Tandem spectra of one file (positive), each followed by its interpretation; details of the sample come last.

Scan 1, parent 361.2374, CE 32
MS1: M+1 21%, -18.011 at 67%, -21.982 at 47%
{"peak_list": [[325.217, 1000, "C22H29O2+ (2 H2O lost)"], [343.228, 996, "C22H31O3+ (H2O lost)"], [213.128, 656, "C15H17O+ (C7H16O3 lost)"], [329.130, 601], [105.071, 492, "C8H9+"], [307.212, 468], [81.070, 432, "C6H9+"], [231.140, 389], [171.082, 384], [133.102, 382]]}
Call: Ion formula C22H33O4+; adduct and structure open. Retention 11.7 min.
Chance of each structure for C22H32O4 [M+H]+: Iloprost, CC#CCC(C)C(O)C=CC1C(O)CC2CC(=CCCCC(=O)O)CC21 (0.10); not listed (0.90)

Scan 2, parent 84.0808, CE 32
{"peak_list": [[84.081, 1000, "C5H10N+ (precursor)"], [56.050, 248, "C3H6N+ (C2H4 lost)"], [71.952, 197], [56.965, 67], [55.054, 41, "C4H7+ (CH3N lost)"], [67.054, 13, "C5H7+ (NH3 lost)"], [53.003, 10]]}
Call: Ion formula C5H10N+; adduct and structure open. Retention 11.7 min.
Chance of each structure: Prolinol, OCC1CCCN1 as [M+H-H2O]+ (0.18); piperidin-3-ol, OC1CCCNC1 as [M+H-H2O]+ (0.10); Tetrahydropyridine, C1=CNCCC1 as [M+H]+ (0.05); not listed (0.67)

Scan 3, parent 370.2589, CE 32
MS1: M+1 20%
{"peak_list": [[299.201, 1000, "C20H27O2+ (H9NO3 lost)"], [135.115, 289], [281.187, 285], [118.149, 253]]}
Call: Ion formula C20H36NO5+; adduct and structure open. Retention 12.0 min.

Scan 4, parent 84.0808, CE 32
{"peak_list": [[84.081, 1000, "C5H10N+ (precursor)"], [56.050, 262, "C3H6N+ (C2H4 lost)"], [71.952, 201], [56.965, 61], [55.055, 44, "C4H7+ (CH3N lost)"], [67.054, 18, "C5H7+ (NH3 lost)"], [69.058, 15]]}
Call: Ion formula C5H10N+; adduct and structure open. Retention 11.8 min.
Chance of each structure: Prolinol, OCC1CCCN1 as [M+H-H2O]+ (0.18); piperidin-3-ol, OC1CCCNC1 as [M+H-H2O]+ (0.10); Tetrahydropyridine, C1=CNCCC1 as [M+H]+ (0.05); not listed (0.67)

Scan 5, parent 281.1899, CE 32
{"peak_list": [[281.190, 1000, "C20H25O+ (precursor)"], [211.112, 192, "C15H15O+ (C5H10 lost)"], [225.127, 102], [250.178, 88], [165.090, 81], [263.181, 81], [169.101, 62, "C13H13+ (C7H12O lost)"], [197.096, 62, "C14H13O+ (C6H12 lost)"], [183.081, 59, "C13H11O+ (C7H14 lost)"], [207.117, 52, "C16H15+ (C4H10O lost)"]]}
Call: Ion formula C20H25O+; adduct and structure open. Retention 12.0 min.

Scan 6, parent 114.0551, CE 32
{"peak_list": [[114.053, 1000], [82.029, 935, "C4H4NO+ (CH4O lost)"], [79.054, 508], [96.081, 438], [86.060, 391, "C4H8NO+ (CO lost)"], [68.050, 381, "C4H6N+ (CH2O2 lost)"], [69.070, 370], [86.071, 352], [96.044, 167, "C5H6NO+ (H2O lost)"], [55.018, 163, "C3H3O+ (C2H5NO lost)"]]}
Call: Likely formula C5H7NO2 ([M+H]+, ion C5H8NO2+). Retention 12.1 min.
Chance of each structure for C5H7NO2 [M+H]+: N-Methylsuccinimide, CN1C(=O)CCC1=O (0.12); not listed (0.88)

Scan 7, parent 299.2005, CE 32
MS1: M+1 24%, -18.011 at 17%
{"peak_list": [[299.201, 1000, "C20H27O2+ (precursor)"], [281.190, 251, "C20H25O+ (H2O lost)"], [215.143, 151, "C15H19O+ (C5H8O lost)"], [169.101, 97, "C13H13+ (C7H14O2 lost)"], [183.117, 79, "C14H15+ (C6H12O2 lost)"], [211.111, 70], [159.080, 69, "C11H11O+ (C9H16O lost)"], [239.183, 63], [155.086, 60, "C12H11+ (C8H16O2 lost)"], [131.086, 58, "C10H11+ (C10H16O2 lost)"]]}
Call: Ion formula C20H27O2+; adduct and structure open. May be an in-source fragment. Retention 12.2 min.

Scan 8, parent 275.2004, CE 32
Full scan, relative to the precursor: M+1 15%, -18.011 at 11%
{"peak_list": [[275.201, 1000, "C18H27O2+ (precursor)"], [215.180, 160, "C16H23+ (C2H4O2 lost)"], [257.190, 133, "C18H25O+ (H2O lost)"], [131.086, 127, "C10H11+ (C8H16O2 lost)"], [145.101, 125, "C11H13+ (C7H14O2 lost)"], [187.112, 81, "C13H15O+ (C5H12O lost)"], [159.117, 71, "C12H15+ (C6H12O2 lost)"], [105.070, 61, "C8H9+ (C10H18O2 lost)"], [119.086, 60, "C9H11+ (C9H16O2 lost)"], [239.180, 57, "C18H23+ (2 H2O lost)"]]}
Call: Ion formula C18H27O2+; adduct and structure open. Retention 11.8 min.

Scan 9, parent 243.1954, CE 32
{"peak_list": [[95.086, 1000, "C7H11+ (C7H16O3 lost)"], [175.148, 759, "C13H19+ (CH8O3 lost)"], [109.101, 686, "C8H13+ (C6H14O3 lost)"], [81.070, 410, "C6H9+ (C8H18O3 lost)"], [193.159, 384, "C13H21O+ (CH6O2 lost)"], [83.086, 382, "C6H11+ (C8H16O3 lost)"], [229.076, 381], [67.055, 261, "C5H7+ (C9H20O3 lost)"], [97.101, 251, "C7H13+ (C7H14O3 lost)"], [133.102, 220, "C10H13+ (C4H14O3 lost)"]]}
Call: Ion formula C14H27O3+; adduct and structure open. Retention 11.8 min.

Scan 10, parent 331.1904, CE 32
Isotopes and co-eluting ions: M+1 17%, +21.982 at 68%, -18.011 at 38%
{"peak_list": [[313.180, 1000, "C20H25O3+ (H2O lost)"], [295.168, 205], [81.070, 158, "C6H9+"], [199.112, 150, "C14H15O+ (C6H12O3 lost)"], [296.955, 135], [159.082, 134], [316.850, 123], [78.875, 120], [109.064, 118, "C7H9O+"], [80.970, 106]]}
Call: Ion formula C20H27O4+; adduct and structure open. Retention 11.6 min.

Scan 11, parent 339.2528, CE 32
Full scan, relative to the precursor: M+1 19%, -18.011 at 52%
{"peak_list": [[321.243, 1000, "C20H33O3+ (H2O lost)"], [237.149, 244, "C14H21O3+ (C6H14O lost)"], [81.070, 209, "C6H9+"], [95.085, 198, "C7H11+"], [339.255, 118, "C20H35O4+ (precursor)"], [67.054, 113, "C5H7+"], [220.884, 110], [93.070, 109, "C7H9+"], [109.101, 109, "C8H13+"], [202.874, 101]]}
Call: Likely formula C20H34O4 ([M+H]+, ion C20H35O4+). Retention 11.6 min.

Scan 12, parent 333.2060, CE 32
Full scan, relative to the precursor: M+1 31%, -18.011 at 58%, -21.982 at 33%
{"peak_list": [[315.195, 1000, "C20H27O3+ (H2O lost)"], [297.185, 438, "C20H25O2+ (2 H2O lost)"], [218.870, 276], [157.104, 177], [81.070, 160, "C6H9+"], [220.884, 159], [155.087, 155, "C12H11+ (C8H18O4 lost)"], [93.069, 149, "C7H9+"], [199.111, 146, "C14H15O+ (C6H14O3 lost)"], [171.119, 144]]}
Call: Ion formula C20H29O4+; adduct and structure open. Retention 11.8 min.

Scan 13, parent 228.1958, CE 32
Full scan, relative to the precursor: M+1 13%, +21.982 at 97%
{"peak_list": [[95.086, 1000, "C7H11+ (C6H15NO2 lost)"], [175.148, 900, "C13H19+ (2 H2O + NH3 lost)"], [109.101, 709, "C8H13+ (C5H13NO2 lost)"], [193.159, 425, "C13H21O+ (H2O + NH3 lost)"], [83.086, 394, "C6H11+ (C7H15NO2 lost)"], [81.070, 365, "C6H9+ (C7H17NO2 lost)"], [97.101, 294, "C7H13+ (C6H13NO2 lost)"], [67.054, 231, "C5H7+ (C8H19NO2 lost)"], [133.101, 227, "C10H13+ (C3H13NO2 lost)"], [168.925, 217]]}
Call: Ion formula C13H26NO2+; adduct and structure open. Class: Fatty Acyls. Retention 11.8 min.

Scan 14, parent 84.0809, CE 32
{"peak_list": [[84.081, 1000, "C5H10N+ (precursor)"], [56.050, 254, "C3H6N+ (C2H4 lost)"], [71.952, 198], [56.965, 62], [55.054, 39, "C4H7+ (CH3N lost)"], [67.054, 17, "C5H7+ (NH3 lost)"], [69.058, 14]]}
Call: Ion formula C5H10N+; adduct and structure open. Retention 11.9 min.
Chance of each structure: Prolinol, OCC1CCCN1 as [M+H-H2O]+ (0.18); piperidin-3-ol, OC1CCCNC1 as [M+H-H2O]+ (0.10); Tetrahydropyridine, C1=CNCCC1 as [M+H]+ (0.05); not listed (0.67)

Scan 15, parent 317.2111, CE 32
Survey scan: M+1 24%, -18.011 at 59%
{"peak_list": [[317.211, 1000, "C20H29O3+ (precursor)"], [299.201, 802, "C20H27O2+ (H2O lost)"], [281.190, 295, "C20H25O+ (2 H2O lost)"], [271.206, 189, "C19H27O+ (CH2O2 lost)"], [215.142, 182, "C15H19O+ (C5H10O2 lost)"], [131.086, 133, "C10H11+ (C10H18O3 lost)"], [169.101, 131, "C13H13+ (C7H16O3 lost)"], [255.174, 128, "C18H23O+ (C2H6O2 lost)"], [145.099, 127], [159.079, 127]]}
Call: Ion formula C20H29O3+; adduct and structure open. May be an in-source fragment. Retention 12.2 min.

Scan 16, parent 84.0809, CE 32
{"peak_list": [[84.081, 1000, "C5H10N+ (precursor)"], [56.050, 269, "C3H6N+ (C2H4 lost)"], [71.952, 175], [56.965, 58], [55.055, 44, "C4H7+ (CH3N lost)"], [67.055, 14, "C5H7+ (NH3 lost)"], [69.057, 13]]}
Call: Ion formula C5H10N+; adduct and structure open. Retention 11.6 min.
Chance of each structure: Prolinol, OCC1CCCN1 as [M+H-H2O]+ (0.19); piperidin-3-ol, OC1CCCNC1 as [M+H-H2O]+ (0.10); Tetrahydropyridine, C1=CNCCC1 as [M+H]+ (0.05); not listed (0.66)

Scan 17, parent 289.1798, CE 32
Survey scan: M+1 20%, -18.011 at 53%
{"peak_list": [[145.102, 1000, "C11H13+ (C7H12O3 lost)"], [131.086, 856, "C10H11+ (C8H14O3 lost)"], [81.034, 808, "C5H5O+"], [229.198, 689], [271.171, 648], [155.086, 643, "C12H11+ (C6H14O3 lost)"], [169.101, 596, "C13H13+ (C5H12O3 lost)"], [117.071, 587, "C9H9+ (C9H16O3 lost)"], [243.171, 567], [105.070, 543, "C8H9+ (C10H16O3 lost)"]]}
Call: Ion formula C18H25O3+; adduct and structure open. Retention 12.0 min.

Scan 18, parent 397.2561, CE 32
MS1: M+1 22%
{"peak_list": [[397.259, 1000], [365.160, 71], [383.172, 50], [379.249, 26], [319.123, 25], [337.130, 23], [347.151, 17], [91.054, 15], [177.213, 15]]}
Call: Unknown. Retention 11.6 min.

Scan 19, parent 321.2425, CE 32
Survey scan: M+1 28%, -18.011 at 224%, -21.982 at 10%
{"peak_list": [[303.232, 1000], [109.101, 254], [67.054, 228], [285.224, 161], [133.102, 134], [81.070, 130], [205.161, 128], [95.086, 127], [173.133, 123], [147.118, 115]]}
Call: No annotation. Retention 11.9 min.

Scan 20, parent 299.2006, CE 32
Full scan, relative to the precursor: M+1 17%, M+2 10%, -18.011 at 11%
{"peak_list": [[299.201, 1000, "C20H27O2+ (precursor)"], [281.190, 125, "C20H25O+ (H2O lost)"], [171.117, 117, "C13H15+ (C7H12O2 lost)"], [239.182, 93], [169.101, 80, "C13H13+ (C7H14O2 lost)"], [267.071, 68], [157.101, 63, "C12H13+ (C8H14O2 lost)"], [129.070, 61, "C10H9+ (C10H18O2 lost)"], [155.086, 59, "C12H11+ (C8H16O2 lost)"], [131.087, 57, "C10H11+ (C10H16O2 lost)"]]}
Call: Ion formula C20H27O2+; adduct and structure open. Retention 11.8 min.

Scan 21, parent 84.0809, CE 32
{"peak_list": [[84.081, 1000, "C5H10N+ (precursor)"], [56.050, 254, "C3H6N+ (C2H4 lost)"], [71.952, 178], [56.965, 56], [55.054, 40, "C4H7+ (CH3N lost)"], [67.054, 22, "C5H7+ (NH3 lost)"], [69.057, 11]]}
Call: Ion formula C5H10N+; adduct and structure open. Retention 12.0 min.
Chance of each structure: Prolinol, OCC1CCCN1 as [M+H-H2O]+ (0.19); piperidin-3-ol, OC1CCCNC1 as [M+H-H2O]+ (0.10); Tetrahydropyridine, C1=CNCCC1 as [M+H]+ (0.05); not listed (0.66)

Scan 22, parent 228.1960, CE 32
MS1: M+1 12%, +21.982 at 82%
{"peak_list": [[175.148, 1000, "C13H19+ (2 H2O + NH3 lost)"], [95.086, 979, "C7H11+ (C6H15NO2 lost)"], [168.925, 899], [109.101, 753, "C8H13+ (C5H13NO2 lost)"], [203.939, 711], [185.928, 597], [193.159, 475, "C13H21O+ (H2O + NH3 lost)"], [81.070, 430, "C6H9+ (C7H17NO2 lost)"], [83.086, 368, "C6H11+ (C7H15NO2 lost)"], [186.936, 360]]}
Call: Ion formula C13H26NO2+; adduct and structure open. Retention 12.0 min.

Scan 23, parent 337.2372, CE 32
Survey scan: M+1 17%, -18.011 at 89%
{"peak_list": [[301.216, 1000, "C20H29O2+ (2 H2O lost)"], [319.227, 917, "C20H31O3+ (H2O lost)"], [289.216, 691, "C19H29O2+ (CH4O2 lost)"], [81.070, 299, "C6H9+"], [93.070, 297, "C7H9+"], [291.231, 295, "C19H31O2+ (CH2O2 lost)"], [273.223, 244], [67.054, 242, "C5H7+"], [95.086, 240, "C7H11+"], [147.117, 219, "C11H15+ (C9H18O4 lost)"]]}
Call: Ion formula C20H33O4+; adduct and structure open. Retention 12.1 min.
Chance of each structure for C20H34O5 [M+H-H2O]+: alprostadil, CCCCCC(O)C=CC1C(O)CC(=O)C1CCCCCCC(=O)O (0.13); CCCCCC(O)C=CC1CC(O)C(=O)C1CCCCCCC(=O)O (0.06); not listed (0.81)

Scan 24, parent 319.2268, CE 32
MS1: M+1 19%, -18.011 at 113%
{"peak_list": [[301.216, 1000, "C20H29O2+ (H2O lost)"], [319.229, 752, "C20H31O3+ (precursor)"], [203.143, 196, "C14H19O+ (C6H12O2 lost)"], [283.207, 191, "C20H27O+ (2 H2O lost)"], [273.223, 187, "C19H29O+ (CH2O2 lost)"], [131.085, 155, "C10H11+ (C10H20O3 lost)"], [93.070, 140, "C7H9+"], [220.885, 117], [218.868, 111], [81.070, 111, "C6H9+"]]}
Call: Ion formula C20H31O3+; adduct and structure open. Retention 12.1 min.

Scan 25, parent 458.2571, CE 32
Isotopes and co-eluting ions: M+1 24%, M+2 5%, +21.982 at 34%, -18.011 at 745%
{"peak_list": [[148.043, 1000, "C5H10NO2S+"], [301.216, 991, "C20H29O2+ (C3H11NO4S lost)"], [440.247, 580, "C23H38NO5S+ (H2O lost)"], [275.201, 570, "C18H27O2+ (C5H13NO4S lost)"], [422.236, 310, "C23H36NO4S+ (2 H2O lost)"], [283.207, 238, "C20H27O+ (C3H13NO5S lost)"], [131.086, 202, "C10H11+"], [131.016, 195, "C5H7O2S+"], [132.012, 172, "C4H6NO2S+"], [257.191, 169, "C18H25O+"]]}
Call: Likely formula C23H39NO6S ([M+H]+, ion C23H40NO6S+). Retention 11.8 min.
Chance of each structure for C23H39NO6S [M+H]+: eLTB3, CCCCCC=CCC(O)CC=CC=CC(SCC(N)C(=O)O)C(O)CCCC(=O)O (0.10); not listed (0.90)

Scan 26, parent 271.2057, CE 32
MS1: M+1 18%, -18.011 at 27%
{"peak_list": [[271.207, 1000, "C19H27O+ (precursor)"], [187.112, 130, "C13H15O+ (C6H12 lost)"], [253.196, 115, "C19H25+ (H2O lost)"], [187.150, 93], [173.097, 78, "C12H13O+ (C7H14 lost)"], [131.086, 78, "C10H11+ (C9H16O lost)"], [169.100, 63], [183.118, 61], [159.117, 58, "C12H15+ (C7H12O lost)"], [145.102, 58, "C11H13+ (C8H14O lost)"]]}
Call: Ion formula C19H27O+; adduct and structure open. Retention 12.0 min.

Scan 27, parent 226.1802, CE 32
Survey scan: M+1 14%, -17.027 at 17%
{"peak_list": [[226.181, 1000, "C13H24NO2+ (precursor)"], [180.175, 519, "C12H22N+ (CH2O2 lost)"], [163.148, 276, "C12H19+ (CH5NO2 lost)"], [84.960, 180], [81.070, 165, "C6H9+ (C7H15NO2 lost)"], [83.086, 138, "C6H11+ (C7H13NO2 lost)"], [95.086, 130, "C7H11+ (C6H13NO2 lost)"], [198.185, 128, "C12H24NO+ (CO lost)"], [97.102, 122, "C7H13+ (C6H11NO2 lost)"], [107.085, 120, "C8H11+ (C5H13NO2 lost)"]]}
Call: Ion formula C13H24NO2+; adduct and structure open. May be an in-source fragment. Retention 11.8 min.

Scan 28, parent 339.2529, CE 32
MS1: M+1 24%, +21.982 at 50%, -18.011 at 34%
{"peak_list": [[321.243, 1000, "C20H33O3+ (H2O lost)"], [237.148, 299, "C14H21O3+ (C6H14O lost)"], [95.085, 264, "C7H11+"], [81.070, 209, "C6H9+"], [67.054, 160, "C5H7+"], [109.102, 137, "C8H13+"], [107.085, 130, "C8H11+"], [69.070, 116, "C5H9+"], [93.070, 111, "C7H9+"], [303.232, 103, "C20H31O2+ (2 H2O lost)"]]}
Call: Ion formula C20H35O4+; adduct and structure open. Retention 11.6 min.

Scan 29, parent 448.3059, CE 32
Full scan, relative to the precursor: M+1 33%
{"peak_list": [[448.306, 1000, "C26H42NO5+ (precursor)"], [222.149, 91, "C13H20NO2+"], [402.301, 71, "C25H40NO3+ (CH2O2 lost)"], [348.218, 30, "C20H30NO4+ (C6H12O lost)"], [208.133, 27, "C12H18NO2+"], [430.298, 17], [176.145, 16], [202.161, 15], [120.082, 12], [162.129, 12, "C11H16N+"]]}
Call: Ion formula C26H42NO5+; adduct and structure open. Retention 12.0 min.

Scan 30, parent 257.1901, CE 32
{"peak_list": [[257.191, 1000, "C18H25O+ (precursor)"], [129.070, 340, "C10H9+ (C8H16O lost)"], [242.930, 111], [145.101, 107, "C11H13+ (C7H12O lost)"], [173.097, 93, "C12H13O+ (C6H12 lost)"], [239.180, 87, "C18H23+ (H2O lost)"], [213.164, 68, "C16H21+ (C2H4O lost)"], [183.117, 67, "C14H15+ (C4H10O lost)"], [169.101, 54, "C13H13+ (C5H12O lost)"], [84.960, 49]]}
Call: Ion formula C18H25O+; adduct and structure open. Retention 12.0 min.

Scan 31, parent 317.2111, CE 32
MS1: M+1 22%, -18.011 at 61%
{"peak_list": [[317.212, 1000, "C20H29O3+ (precursor)"], [299.201, 770, "C20H27O2+ (H2O lost)"], [281.190, 326, "C20H25O+ (2 H2O lost)"], [245.190, 289, "C17H25O+ (C3H4O2 lost)"], [271.206, 286, "C19H27O+ (CH2O2 lost)"], [273.184, 255, "C18H25O2+ (C2H4O lost)"], [227.180, 232, "C17H23+ (C3H6O3 lost)"], [247.206, 203, "C17H27O+ (C3H2O2 lost)"], [201.128, 199, "C14H17O+ (C6H12O2 lost)"], [229.196, 192, "C17H25+ (C3H4O3 lost)"]]}
Call: Ion formula C20H29O3+; adduct and structure open. Retention 12.0 min.

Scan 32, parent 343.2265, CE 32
{"peak_list": [[343.228, 1000, "C22H31O3+ (precursor)"], [325.216, 359, "C22H29O2+ (H2O lost)"], [231.139, 106, "C15H19O2+ (C7H12O lost)"], [213.127, 105, "C15H17O+ (C7H14O2 lost)"], [307.206, 101, "C22H27O+ (2 H2O lost)"], [201.127, 98, "C14H17O+ (C8H14O2 lost)"], [171.117, 80, "C13H15+ (C9H16O3 lost)"], [105.070, 69, "C8H9+"], [159.118, 68, "C12H15+ (C10H16O3 lost)"], [227.144, 61, "C16H19O+ (C6H12O2 lost)"]]}
Call: Ion formula C22H31O3+; adduct and structure open. Retention 11.6 min.

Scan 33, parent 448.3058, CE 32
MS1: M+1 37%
{"peak_list": [[448.306, 1000, "C26H42NO5+ (precursor)"], [348.217, 188, "C20H30NO4+ (C6H12O lost)"], [302.211, 53, "C19H28NO2+ (C7H14O3 lost)"], [222.149, 52, "C13H20NO2+"], [176.144, 51, "C12H18N+"], [165.080, 51, "C9H11NO2+•"], [402.301, 37, "C25H40NO3+ (CH2O2 lost)"], [221.141, 33], [119.073, 33, "C8H9N+•"], [107.073, 23, "C7H9N+•"]]}
Call: Ion formula C26H42NO5+; adduct and structure open. Retention 12.0 min.

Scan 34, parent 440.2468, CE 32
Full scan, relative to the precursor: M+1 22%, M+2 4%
{"peak_list": [[301.216, 1000, "C20H29O2+ (C3H9NO3S lost)"], [148.043, 519, "C5H10NO2S+"], [275.201, 484, "C18H27O2+ (C5H11NO3S lost)"], [440.247, 284, "C23H38NO5S+ (precursor)"], [283.206, 283, "C20H27O+ (C3H11NO4S lost)"], [131.086, 197, "C10H11+"], [422.238, 184], [199.112, 145, "C14H15O+"], [117.070, 141, "C9H9+"], [171.117, 140, "C13H15+"]]}
Call: Ion formula C23H38NO5S+; adduct and structure open. Retention 11.6 min.

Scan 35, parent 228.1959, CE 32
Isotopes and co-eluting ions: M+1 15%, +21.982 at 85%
{"peak_list": [[95.086, 1000, "C7H11+ (C6H15NO2 lost)"], [175.148, 834, "C13H19+ (2 H2O + NH3 lost)"], [109.101, 651, "C8H13+ (C5H13NO2 lost)"], [168.925, 537], [193.159, 510, "C13H21O+ (H2O + NH3 lost)"], [185.928, 400], [81.070, 383, "C6H9+ (C7H17NO2 lost)"], [83.086, 382, "C6H11+ (C7H15NO2 lost)"], [97.101, 329, "C7H13+ (C6H13NO2 lost)"], [203.939, 315]]}
Call: Ion formula C13H26NO2+; adduct and structure open. Retention 12.0 min.

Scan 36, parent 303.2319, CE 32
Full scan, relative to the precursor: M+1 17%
{"peak_list": [[303.232, 1000, "C20H31O2+ (precursor)"], [119.085, 116, "C9H11+ (C11H20O2 lost)"], [288.927, 109], [133.101, 98, "C10H13+ (C10H18O2 lost)"], [131.085, 93, "C10H11+ (C10H20O2 lost)"], [147.117, 82, "C11H15+ (C9H16O2 lost)"], [105.070, 82, "C8H9+ (C12H22O2 lost)"], [285.221, 73, "C20H29O+ (H2O lost)"], [189.163, 64], [91.054, 61, "C7H7+"]]}
Call: Ion formula C20H31O2+; adduct and structure open. Retention 12.0 min.

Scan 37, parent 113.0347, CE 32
{"peak_list": [[113.035, 1000, "C4H5N2O2+ (precursor)"], [70.029, 225, "C3H4NO+ (HNCO lost)"], [96.008, 130, "C4H2NO2+ (NH3 lost)"], [69.045, 105, "C3H5N2+ (CO2 lost)"], [82.029, 50], [85.076, 35], [67.055, 35], [95.024, 33, "C4H3N2O+ (H2O lost)"], [95.050, 29], [70.065, 29]]}
Call: Likely formula C4H4N2O2 ([M+H]+, ion C4H5N2O2+). Retention 12.1 min.
Chance of each structure for C4H4N2O2 [M+H]+: Uracil, O=c1cc[nH]c(=O)[nH]1 (0.47); not listed (0.53)

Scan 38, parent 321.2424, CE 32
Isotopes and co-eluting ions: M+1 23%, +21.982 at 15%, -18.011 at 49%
{"peak_list": [[321.243, 1000, "C20H33O3+ (precursor)"], [237.148, 374, "C14H21O3+ (C6H12 lost)"], [123.081, 217, "C8H11O+ (C12H22O2 lost)"], [303.231, 178], [251.167, 96], [95.086, 84, "C7H11+"], [207.175, 72, "C14H23O+ (C6H10O2 lost)"], [222.885, 63], [105.070, 62, "C8H9+"], [79.055, 62, "C6H7+"]]}
Call: Ion formula C20H33O3+; adduct and structure open. Retention 11.6 min.

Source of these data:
Species: Homo sapiens
Mass spectrometer: Thermo Q Exactive HF-X Orbitrap
Preparation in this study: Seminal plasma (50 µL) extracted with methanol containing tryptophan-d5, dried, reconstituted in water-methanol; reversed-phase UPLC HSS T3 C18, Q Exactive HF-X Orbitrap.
Run details: clinical group: low semen quality; material: seminal plasma; birth outcome: Live birth; chromatography: Reversed phase; Acquity UPLC HSS T3 C18 (100 x 2.1mm, 1.8um)
Dataset: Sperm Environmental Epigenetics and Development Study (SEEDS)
